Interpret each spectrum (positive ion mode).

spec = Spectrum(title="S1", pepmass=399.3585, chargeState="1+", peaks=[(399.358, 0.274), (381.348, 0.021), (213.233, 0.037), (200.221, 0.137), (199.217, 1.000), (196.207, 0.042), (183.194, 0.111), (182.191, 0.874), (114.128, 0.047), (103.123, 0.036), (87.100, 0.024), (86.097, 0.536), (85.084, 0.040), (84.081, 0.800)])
Ion C23H47N2O3+; neutral C23H46N2O3, RDBE 2; structure open. Elutes at 203 s.
Peaks: m/z 84.081 C5H10N+; m/z 86.097 C5H12N+; m/z 114.128 C7H16N+; m/z 182.191 C12H24N+; m/z 196.207 C13H26N+; m/z 199.217 C12H27N2+; m/z 399.358 C23H47N2O3+ precursor

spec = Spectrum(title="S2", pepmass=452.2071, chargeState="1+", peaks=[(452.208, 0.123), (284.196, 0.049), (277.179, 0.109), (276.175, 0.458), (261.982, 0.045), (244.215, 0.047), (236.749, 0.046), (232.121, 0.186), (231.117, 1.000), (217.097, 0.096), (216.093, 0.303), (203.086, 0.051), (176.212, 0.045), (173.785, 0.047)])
No annotation. Elutes at 204 s.

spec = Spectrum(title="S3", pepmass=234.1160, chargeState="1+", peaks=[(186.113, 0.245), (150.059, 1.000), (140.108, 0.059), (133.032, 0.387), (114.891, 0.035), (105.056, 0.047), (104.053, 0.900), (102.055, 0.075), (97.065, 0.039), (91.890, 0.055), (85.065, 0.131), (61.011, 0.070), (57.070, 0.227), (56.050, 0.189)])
Likely formula C10H19NO3S ([M+H]+, ion C10H20NO3S+). Class: Carboxylic acids and derivatives. (p = 0.97). Elutes at 188 s.
Peaks: m/z 56.050 C3H6N+; m/z 57.070 C4H9+; m/z 61.011 C2H5S+; m/z 85.065 C5H9O+; m/z 102.055 C4H8NO2+; m/z 104.053 C4H10NS+; m/z 133.032 C5H9O2S+; m/z 140.108 C8H14NO+ (C2H6O2S lost); m/z 150.059 C5H12NO2S+ (C5H8O lost); m/z 186.113 C9H16NO3+ (CH4S lost)

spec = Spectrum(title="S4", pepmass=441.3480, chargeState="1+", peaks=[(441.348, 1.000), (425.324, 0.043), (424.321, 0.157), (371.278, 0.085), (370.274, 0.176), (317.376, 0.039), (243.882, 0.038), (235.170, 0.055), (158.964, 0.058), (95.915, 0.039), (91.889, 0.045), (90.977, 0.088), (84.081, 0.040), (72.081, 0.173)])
Composition C28H45N2O2+; not identified further. (p = 0.97). Elutes at 197 s.
Peaks: m/z 72.081 C4H10N+; m/z 84.081 C5H10N+; m/z 235.170 C15H23O2+; m/z 370.274 C24H36NO2+ (C4H9N lost); m/z 424.321 C28H42NO2+ (NH3 lost); m/z 441.348 C28H45N2O2+ precursor

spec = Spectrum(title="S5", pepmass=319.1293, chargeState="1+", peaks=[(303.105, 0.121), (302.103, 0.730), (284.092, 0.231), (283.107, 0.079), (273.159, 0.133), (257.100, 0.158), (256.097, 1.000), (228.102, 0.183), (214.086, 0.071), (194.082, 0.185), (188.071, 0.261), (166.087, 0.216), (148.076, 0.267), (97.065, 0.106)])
Composition C16H19N2O5+; not identified further. (p = 0.98). Elutes at 198 s.
Peaks: m/z 97.065 C6H9O+; m/z 148.076 C9H10NO+; m/z 166.087 C9H12NO2+; m/z 188.071 C11H10NO2+; m/z 194.082 C10H12NO3+; m/z 214.086 C13H12NO2+; m/z 228.102 C14H14NO2+ (C2H5NO3 lost); m/z 256.097 C15H14NO3+ (CH5NO2 lost); m/z 284.092 C16H14NO4+ (H2O + NH3 lost); m/z 302.103 C16H16NO5+ (NH3 lost)

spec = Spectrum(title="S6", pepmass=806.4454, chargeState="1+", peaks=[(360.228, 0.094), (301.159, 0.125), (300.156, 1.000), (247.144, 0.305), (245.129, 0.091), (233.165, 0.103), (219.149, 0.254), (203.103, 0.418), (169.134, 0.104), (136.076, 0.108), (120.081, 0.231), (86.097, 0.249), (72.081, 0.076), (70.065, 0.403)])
Likely formula C42H59N7O9 ([M+H]+, ion C42H60N7O9+). Class: Polypeptides. (p = 0.97). Elutes at 189 s.
Peaks: m/z 70.065 C4H8N+; m/z 72.081 C4H10N+; m/z 86.097 C5H12N+; m/z 120.081 C8H10N+; m/z 136.076 C8H10NO+; m/z 169.134 C9H17N2O+; m/z 203.103 C8H15N2O4+; m/z 219.149 C13H19N2O+; m/z 233.165 C14H21N2O+; m/z 245.129 C14H17N2O2+; m/z 247.144 C14H19N2O2+; m/z 300.156 C13H22N3O5+; m/z 360.228 C20H30N3O3+

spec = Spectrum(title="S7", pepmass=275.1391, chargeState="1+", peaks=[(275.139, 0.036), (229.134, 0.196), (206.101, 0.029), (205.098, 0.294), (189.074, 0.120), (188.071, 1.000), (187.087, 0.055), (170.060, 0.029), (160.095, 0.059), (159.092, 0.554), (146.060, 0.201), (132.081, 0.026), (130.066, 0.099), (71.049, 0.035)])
Likely formula C15H18N2O3 ([M+H]+, ion C15H19N2O3+). Class: Carboxylic acids and derivatives. (p = 1.00). Elutes at 202 s.
Peaks: m/z 130.066 C9H8N+; m/z 146.060 C9H8NO+; m/z 159.092 C10H11N2+; m/z 187.087 C11H11N2O+ (C4H8O2 lost); m/z 188.071 C11H10NO2+ (C4H9NO lost); m/z 205.098 C11H13N2O2+ (C4H6O lost); m/z 229.134 C14H17N2O+ (CH2O2 lost); m/z 275.139 C15H19N2O3+ precursor
Ranked candidates for C15H18N2O3 [M+H]+: 3-(1H-indol-3-yl)-2-(2-methylpropanamido)propanoic acid, CC(C)C(=O)NC(Cc1c[nH]c2ccccc12)C(=O)O (0.07); C4:0 N-Acyl Tryptophan, CCCC(=O)NC(Cc1c[nH]c2ccccc12)C(=O)O (in silico) (0.05); none of these (0.88)

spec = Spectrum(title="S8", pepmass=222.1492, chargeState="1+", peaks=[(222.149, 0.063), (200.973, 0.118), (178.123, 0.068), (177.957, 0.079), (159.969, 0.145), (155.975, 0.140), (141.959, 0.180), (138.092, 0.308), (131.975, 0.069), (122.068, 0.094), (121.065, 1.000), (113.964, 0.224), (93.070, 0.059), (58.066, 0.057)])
Composition C13H20NO2+; not identified further. Class: Phenols. (p = 0.99). Elutes at 196 s.
Peaks: m/z 58.066 C3H8N+; m/z 93.070 C7H9+; m/z 121.065 C8H9O+; m/z 138.092 C8H12NO+ (C5H8O lost); m/z 178.123 C11H16NO+ (C2H4O lost); m/z 222.149 C13H20NO2+ precursor

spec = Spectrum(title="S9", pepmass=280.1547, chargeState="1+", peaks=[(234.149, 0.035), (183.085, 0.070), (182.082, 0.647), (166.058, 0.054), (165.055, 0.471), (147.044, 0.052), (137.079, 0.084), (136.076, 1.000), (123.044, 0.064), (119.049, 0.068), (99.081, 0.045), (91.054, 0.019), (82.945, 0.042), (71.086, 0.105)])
C15H21NO4, [M+H]+, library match (level 2). SMILES O=C(CCCCC)NC(Cc1ccc(O)cc1)C(=O)O. Elutes at 199 s.
Peaks: m/z 71.086 C5H11+; m/z 91.054 C7H7+ benzyl/tropylium; m/z 99.081 C6H11O+; m/z 119.049 C8H7O+; m/z 123.044 C7H7O2+; m/z 136.076 C8H10NO+ tyrosine immonium; m/z 147.044 C9H7O2+; m/z 165.055 C9H9O3+; m/z 182.082 C9H12NO3+ (C6H10O lost); m/z 234.149 C14H20NO2+ (CH2O2 lost)

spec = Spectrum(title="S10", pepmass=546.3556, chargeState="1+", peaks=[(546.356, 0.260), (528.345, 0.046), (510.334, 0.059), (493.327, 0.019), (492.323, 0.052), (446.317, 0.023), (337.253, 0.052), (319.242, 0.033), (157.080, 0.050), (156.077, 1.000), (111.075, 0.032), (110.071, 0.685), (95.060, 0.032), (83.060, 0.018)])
Likely formula C30H47N3O6 ([M+H]+, ion C30H48N3O6+). (p = 0.99). Elutes at 208 s.
Peaks: m/z 110.071 C5H8N3+; m/z 156.077 C6H10N3O2+; m/z 337.253 C24H33O+; m/z 492.323 C30H42N3O3+ (3 H2O lost); m/z 510.334 C30H44N3O4+ (2 H2O lost); m/z 528.345 C30H46N3O5+ (H2O lost); m/z 546.356 C30H48N3O6+ precursor
Ranked candidates for C30H47N3O6 [M+H]+: His-CA, CC(CCC(=O)NC(Cc1cnc[nH]1)C(=O)O)C1CCC2C3C(O)CC4CC(O)CCC4(C)C3CC(O)C12C (0.14); His-bMCA, CC(CCC(=O)NC(Cc1cnc[nH]1)C(=O)O)C1CCC2C3C(O)C(O)C4CC(O)CCC4(C)C3CCC12C (in silico) (0.08); none of these (0.78)

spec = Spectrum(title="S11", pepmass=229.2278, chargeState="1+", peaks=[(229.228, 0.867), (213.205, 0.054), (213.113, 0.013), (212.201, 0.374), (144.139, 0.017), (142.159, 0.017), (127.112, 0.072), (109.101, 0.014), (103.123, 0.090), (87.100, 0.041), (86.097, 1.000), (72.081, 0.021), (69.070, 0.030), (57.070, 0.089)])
[M+H]+ of C13H28N2O; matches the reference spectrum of CCCCCCCC(=O)NCCCCCN. Elutes at 189 s.
Peaks: m/z 57.070 C4H9+; m/z 69.070 C5H9+; m/z 86.097 C5H12N+; m/z 103.123 C5H15N2+; m/z 109.101 C8H13+; m/z 127.112 C8H15O+; m/z 144.139 C8H18NO+ (C5H11N lost); m/z 212.201 C13H26NO+ (NH3 lost); m/z 229.228 C13H29N2O+ precursor

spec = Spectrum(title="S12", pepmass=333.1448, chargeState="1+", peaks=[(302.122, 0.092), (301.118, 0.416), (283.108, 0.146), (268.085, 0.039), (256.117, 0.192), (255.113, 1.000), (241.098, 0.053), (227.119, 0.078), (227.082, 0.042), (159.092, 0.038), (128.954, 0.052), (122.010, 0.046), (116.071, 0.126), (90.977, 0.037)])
Likely formula C17H20N2O5 ([M+H]+, ion C17H21N2O5+). (p = 0.97). Elutes at 191 s.
Peaks: m/z 116.071 C5H10NO2+; m/z 227.082 C13H11N2O2+; m/z 227.119 C14H15N2O+; m/z 241.098 C14H13N2O2+ (C3H8O3 lost); m/z 255.113 C15H15N2O2+ (C2H6O3 lost); m/z 283.108 C16H15N2O3+ (CH6O2 lost); m/z 301.118 C16H17N2O4+ (CH4O lost)

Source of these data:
Source: Homo sapiens
Mass spectrometer: Q Exactive
Preparation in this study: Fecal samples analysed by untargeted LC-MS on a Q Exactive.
Clinical group: inflammatory bowel disease
Material: feces
Study: IBD Stool Samples Metabolomics
